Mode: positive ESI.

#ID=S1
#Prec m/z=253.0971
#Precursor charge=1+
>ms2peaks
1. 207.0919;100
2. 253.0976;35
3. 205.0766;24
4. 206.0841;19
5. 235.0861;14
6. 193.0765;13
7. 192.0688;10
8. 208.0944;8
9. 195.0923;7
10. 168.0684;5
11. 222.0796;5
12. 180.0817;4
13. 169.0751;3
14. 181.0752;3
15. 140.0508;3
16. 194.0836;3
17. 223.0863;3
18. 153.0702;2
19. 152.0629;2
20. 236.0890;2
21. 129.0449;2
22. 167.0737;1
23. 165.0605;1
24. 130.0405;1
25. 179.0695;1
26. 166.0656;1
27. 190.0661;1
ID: Fragment formulas: 207.0919 C14H11N2+, 205.0766 C14H9N2+, 195.0923 C13H11N2+, 193.0765 C13H9N2+, 180.0817 C13H10N+. Ion C15H13N2O2+, likely [M+H]+ of C15H12N2O2; structure open. Confidence 0.93. Eluted at 343 s.

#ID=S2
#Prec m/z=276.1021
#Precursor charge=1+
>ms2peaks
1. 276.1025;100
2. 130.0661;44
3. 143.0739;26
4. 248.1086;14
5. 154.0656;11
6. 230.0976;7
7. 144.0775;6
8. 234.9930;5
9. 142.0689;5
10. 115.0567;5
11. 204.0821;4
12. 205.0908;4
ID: The ion is C18H14NO2+. Confidence 0.96. Eluted at 310 s.

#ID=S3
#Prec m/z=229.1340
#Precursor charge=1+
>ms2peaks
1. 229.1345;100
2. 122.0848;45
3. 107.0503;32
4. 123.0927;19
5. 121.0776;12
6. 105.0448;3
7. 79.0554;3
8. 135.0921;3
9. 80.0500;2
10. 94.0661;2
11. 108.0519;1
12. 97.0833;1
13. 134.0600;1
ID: Ion C14H17N2O+, likely [M+H]+ of C14H16N2O; structure open. Confidence 0.99. Eluted at 370 s.

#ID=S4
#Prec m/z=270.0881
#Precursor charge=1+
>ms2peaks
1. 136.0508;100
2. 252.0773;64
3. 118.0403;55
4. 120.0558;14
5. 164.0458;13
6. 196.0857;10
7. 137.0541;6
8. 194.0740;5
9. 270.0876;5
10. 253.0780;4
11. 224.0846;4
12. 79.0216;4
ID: Best formula C14H11N3O3 as [M+H]+; not identified further. Eluted at 248 s.

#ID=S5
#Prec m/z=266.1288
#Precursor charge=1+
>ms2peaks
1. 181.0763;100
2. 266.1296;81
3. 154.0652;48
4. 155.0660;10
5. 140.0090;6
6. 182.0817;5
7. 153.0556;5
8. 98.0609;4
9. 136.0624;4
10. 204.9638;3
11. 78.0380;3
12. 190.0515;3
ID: Fragment formulas: 181.0763 C12H9N2+, 154.0652 C11H8N+, 98.0609 C5H8NO+. Ion C16H16N3O+, likely [M+H]+ of C16H15N3O; structure open. Confidence 0.97. Eluted at 279 s.

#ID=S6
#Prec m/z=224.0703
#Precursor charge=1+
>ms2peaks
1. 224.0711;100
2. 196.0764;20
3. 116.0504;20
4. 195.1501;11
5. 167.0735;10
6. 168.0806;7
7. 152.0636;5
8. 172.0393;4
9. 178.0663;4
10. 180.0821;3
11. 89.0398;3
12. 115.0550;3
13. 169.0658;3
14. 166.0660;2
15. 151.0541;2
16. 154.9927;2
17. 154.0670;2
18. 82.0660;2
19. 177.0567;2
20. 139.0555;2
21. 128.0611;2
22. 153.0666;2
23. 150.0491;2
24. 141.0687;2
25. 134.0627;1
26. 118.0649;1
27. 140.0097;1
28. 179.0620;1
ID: Main product ions: 196.0764 C13H10NO+, 180.0821 C13H10N+, 178.0663 C13H8N+, 172.0393 C10H6NO2+, 168.0806 C12H10N+, 116.0504 C8H6N+. The ion is C14H10NO2+. Confidence 1.00. Eluted at 347 s.

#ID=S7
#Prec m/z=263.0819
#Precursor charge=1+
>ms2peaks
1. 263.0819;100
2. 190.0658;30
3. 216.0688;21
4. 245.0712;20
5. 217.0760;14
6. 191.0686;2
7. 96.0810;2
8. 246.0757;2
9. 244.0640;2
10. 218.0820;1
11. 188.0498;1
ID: The ion is C16H11N2O2+. Confidence 1.00. Eluted at 378 s.

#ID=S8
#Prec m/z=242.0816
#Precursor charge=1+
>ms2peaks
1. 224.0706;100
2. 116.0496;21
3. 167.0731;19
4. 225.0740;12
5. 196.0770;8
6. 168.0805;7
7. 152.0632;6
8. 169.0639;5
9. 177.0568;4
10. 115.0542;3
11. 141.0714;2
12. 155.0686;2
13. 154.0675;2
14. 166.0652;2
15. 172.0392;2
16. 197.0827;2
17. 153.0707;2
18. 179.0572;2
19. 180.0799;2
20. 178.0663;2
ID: Peaks explained: 224.0706 C14H10NO2+, 116.0496 C8H6N+. Ion C14H12NO3+, likely [M+H]+ of C14H11NO3; structure open. Confidence 0.94. Eluted at 347 s.

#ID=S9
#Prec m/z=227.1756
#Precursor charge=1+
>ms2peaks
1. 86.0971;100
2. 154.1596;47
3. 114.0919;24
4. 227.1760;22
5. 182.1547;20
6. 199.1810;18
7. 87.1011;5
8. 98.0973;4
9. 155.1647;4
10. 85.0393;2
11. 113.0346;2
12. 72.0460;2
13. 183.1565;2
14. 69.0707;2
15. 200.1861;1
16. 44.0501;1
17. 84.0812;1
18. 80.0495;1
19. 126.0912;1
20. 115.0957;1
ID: The ion is C12H23N2O2+. Likely class: Carboxylic acids and derivatives. Confidence 1.00. Eluted at 354 s.

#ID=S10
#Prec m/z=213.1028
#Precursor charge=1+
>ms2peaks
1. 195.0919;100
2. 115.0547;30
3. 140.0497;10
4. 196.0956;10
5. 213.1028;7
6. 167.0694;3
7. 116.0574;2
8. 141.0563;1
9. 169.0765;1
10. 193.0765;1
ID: Assigned ions: 195.0919 C13H11N2+, 140.0497 C10H6N+, 115.0547 C9H7+. Ion C13H13N2O+, likely [M+H]+ of C13H12N2O; structure open. Confidence 0.97. Eluted at 263 s.
Structure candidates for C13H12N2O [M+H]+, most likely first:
- 0.49 Cordysinin C, CC(O)c1nccc2c1[nH]c1ccccc12
- 0.07 2-(9H-beta-Carbolin-1-yl)ethanol, OCCc1nccc2c1[nH]c1ccccc12
- 0.06 2-(1H-perimidin-2-yl)ethanol, OCCC1=Nc2cccc3cccc(c23)N1
- 0.05 1-(1H-perimidin-2-yl)ethanol, CC(O)C1=Nc2cccc3cccc(c23)N1
- 0.33 something else

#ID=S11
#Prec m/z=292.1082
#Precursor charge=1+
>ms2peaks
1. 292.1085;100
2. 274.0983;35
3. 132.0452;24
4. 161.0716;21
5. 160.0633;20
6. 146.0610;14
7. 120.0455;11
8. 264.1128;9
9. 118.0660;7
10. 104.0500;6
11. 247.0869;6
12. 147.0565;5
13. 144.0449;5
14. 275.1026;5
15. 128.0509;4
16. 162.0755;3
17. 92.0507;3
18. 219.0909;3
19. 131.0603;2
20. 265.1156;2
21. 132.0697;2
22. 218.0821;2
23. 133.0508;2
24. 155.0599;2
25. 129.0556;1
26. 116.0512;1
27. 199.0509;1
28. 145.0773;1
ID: Ion C17H14N3O2+, likely [M+H]+ of C17H13N3O2; structure open. Likely class: Diazanaphthalenes. Confidence 0.99. Eluted at 375 s.
Structure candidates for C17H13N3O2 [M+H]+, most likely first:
- 0.13 O=C1Nc2ccccc2C1Cc1nc2ccccc2c(=O)[nH]1 (in silico)
- 0.08 O=c1c2ccccc2nc2n1C1Nc3ccccc3C1(O)C2
- 0.79 something else

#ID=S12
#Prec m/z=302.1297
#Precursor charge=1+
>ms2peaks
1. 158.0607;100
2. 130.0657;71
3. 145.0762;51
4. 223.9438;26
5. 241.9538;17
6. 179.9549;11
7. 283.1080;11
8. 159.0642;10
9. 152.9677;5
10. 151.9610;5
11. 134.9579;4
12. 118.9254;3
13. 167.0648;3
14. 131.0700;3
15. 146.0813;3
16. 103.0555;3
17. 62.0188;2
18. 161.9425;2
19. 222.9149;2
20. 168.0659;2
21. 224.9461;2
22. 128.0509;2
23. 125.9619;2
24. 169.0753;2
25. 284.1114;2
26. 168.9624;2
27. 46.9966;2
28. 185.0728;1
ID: The ion is C19H16N3O+. Likely class: Quinolines and derivatives. Confidence 0.97. Eluted at 264 s.

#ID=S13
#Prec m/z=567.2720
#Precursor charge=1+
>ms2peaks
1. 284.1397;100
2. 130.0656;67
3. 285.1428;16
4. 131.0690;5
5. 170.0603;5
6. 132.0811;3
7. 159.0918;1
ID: Assigned ions: 284.1397 C16H18N3O2+, 170.0603 C11H8NO+, 130.0656 C9H8N+. The ion is C32H35N6O4+. Confidence 1.00. Eluted at 301 s.

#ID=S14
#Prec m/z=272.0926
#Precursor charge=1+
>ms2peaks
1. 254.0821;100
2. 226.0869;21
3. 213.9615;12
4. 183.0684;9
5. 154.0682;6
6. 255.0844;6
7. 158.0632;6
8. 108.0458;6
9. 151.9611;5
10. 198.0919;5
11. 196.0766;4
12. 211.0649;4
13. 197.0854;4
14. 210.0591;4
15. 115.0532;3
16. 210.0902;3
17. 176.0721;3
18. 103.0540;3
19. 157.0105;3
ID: Ion C15H14NO4+, likely [M+H]+ of C15H13NO4; structure open. Confidence 0.93. Eluted at 309 s.

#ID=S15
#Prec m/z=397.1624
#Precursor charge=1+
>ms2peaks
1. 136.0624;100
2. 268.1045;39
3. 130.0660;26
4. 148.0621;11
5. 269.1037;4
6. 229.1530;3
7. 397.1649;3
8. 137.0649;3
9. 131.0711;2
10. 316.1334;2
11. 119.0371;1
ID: Peaks explained: 268.1045 C10H14N5O4+, 148.0621 C6H6N5+, 136.0624 C5H6N5+, 130.0660 C9H8N+. Ion C19H21N6O4+, likely [M+H]+ of C19H20N6O4; structure open. Likely class: Purine nucleosides. Confidence 1.00. Eluted at 305 s.
Structure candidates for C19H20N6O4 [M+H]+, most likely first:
- 0.22 OCC1OC(n2cnc3c(NCc4c[nH]c5ccccc45)ncnc32)C(O)C1O (in silico)
- 0.78 something else

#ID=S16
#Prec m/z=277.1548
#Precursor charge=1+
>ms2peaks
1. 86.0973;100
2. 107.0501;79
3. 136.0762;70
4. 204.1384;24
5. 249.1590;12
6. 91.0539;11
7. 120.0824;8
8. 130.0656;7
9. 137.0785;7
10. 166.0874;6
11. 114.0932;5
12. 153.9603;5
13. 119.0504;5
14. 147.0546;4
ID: [M+H]+ of C15H20N2O3. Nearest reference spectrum Cyclo(Tyr-Leu), CC(C)CC1NC(=O)C(Cc2ccc(O)cc2)NC1=O; the fit is partial, so an isomer is as likely. (Carboxylic acids and derivatives). Eluted at 259 s.

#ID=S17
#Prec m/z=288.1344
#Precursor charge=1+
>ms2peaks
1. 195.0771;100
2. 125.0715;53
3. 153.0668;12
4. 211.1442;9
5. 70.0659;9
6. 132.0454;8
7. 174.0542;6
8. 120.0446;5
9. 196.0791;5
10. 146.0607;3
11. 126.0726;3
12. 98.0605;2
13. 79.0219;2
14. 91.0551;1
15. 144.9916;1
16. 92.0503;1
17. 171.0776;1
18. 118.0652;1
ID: Assigned ions: 195.0771 C9H11N2O3+, 125.0715 C6H9N2O+. The ion is C15H18N3O3+. Confidence 1.00. Eluted at 267 s.

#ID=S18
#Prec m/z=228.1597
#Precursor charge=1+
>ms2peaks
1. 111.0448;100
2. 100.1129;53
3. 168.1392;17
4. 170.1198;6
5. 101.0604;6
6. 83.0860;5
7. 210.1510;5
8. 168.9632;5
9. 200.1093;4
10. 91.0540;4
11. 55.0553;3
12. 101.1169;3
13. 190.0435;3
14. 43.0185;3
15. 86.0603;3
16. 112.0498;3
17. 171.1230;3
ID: Peaks explained: 168.1392 C10H18NO+, 111.0448 C6H7O2+, 100.1129 C6H14N+. Ion C12H22NO3+, likely [M+H]+ of C12H21NO3; structure open. Confidence 0.72. Eluted at 330 s.
Structure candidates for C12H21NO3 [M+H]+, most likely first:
- 0.09 C=CCCCCNC(=O)CCCCC(=O)O (in silico)
- 0.06 6-(cyclohexylamino)-6-oxohexanoic acid, O=C(O)CCCCC(=O)NC1CCCCC1
- 0.85 something else

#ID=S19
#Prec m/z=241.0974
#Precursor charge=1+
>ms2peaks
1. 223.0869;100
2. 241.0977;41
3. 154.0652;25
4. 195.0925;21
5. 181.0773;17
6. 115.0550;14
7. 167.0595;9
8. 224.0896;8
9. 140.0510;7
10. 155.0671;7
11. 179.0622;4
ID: Neutral formula C14H12N2O2 ([M+H]+); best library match 3-(9H-pyrido(3,4-b)indol-1-yl)propanoic acid, SMILES c12ccccc1c1ccnc(CCC(=O)O)c1[nH]2. (Alkaloids and derivatives > Harmala alkaloids). Eluted at 260 s.

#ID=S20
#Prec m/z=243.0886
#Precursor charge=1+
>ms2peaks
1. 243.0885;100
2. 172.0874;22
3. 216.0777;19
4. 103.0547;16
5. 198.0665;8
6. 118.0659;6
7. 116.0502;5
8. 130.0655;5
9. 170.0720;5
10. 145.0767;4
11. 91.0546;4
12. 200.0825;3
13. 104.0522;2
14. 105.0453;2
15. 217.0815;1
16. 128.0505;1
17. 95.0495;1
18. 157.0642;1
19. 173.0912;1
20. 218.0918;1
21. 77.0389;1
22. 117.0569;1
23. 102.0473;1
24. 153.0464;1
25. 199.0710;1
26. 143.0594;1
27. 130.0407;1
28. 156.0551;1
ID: lumichrome, C12H10N4O2, [M+H]+, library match (level 2). SMILES Cc1cc2nc3[nH]c(=O)[nH]c(=O)c3nc2cc1C No standard was run, so an isomer is possible. (Pteridines and derivatives). Eluted at 319 s.

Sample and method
Mass spectrometer: ESI-qQTOF Impact II
Medium: A1 medium
Run type: medium control
Method: positive mode LC-MS/MS
Extract: ethyl acetate crude extract
Dataset: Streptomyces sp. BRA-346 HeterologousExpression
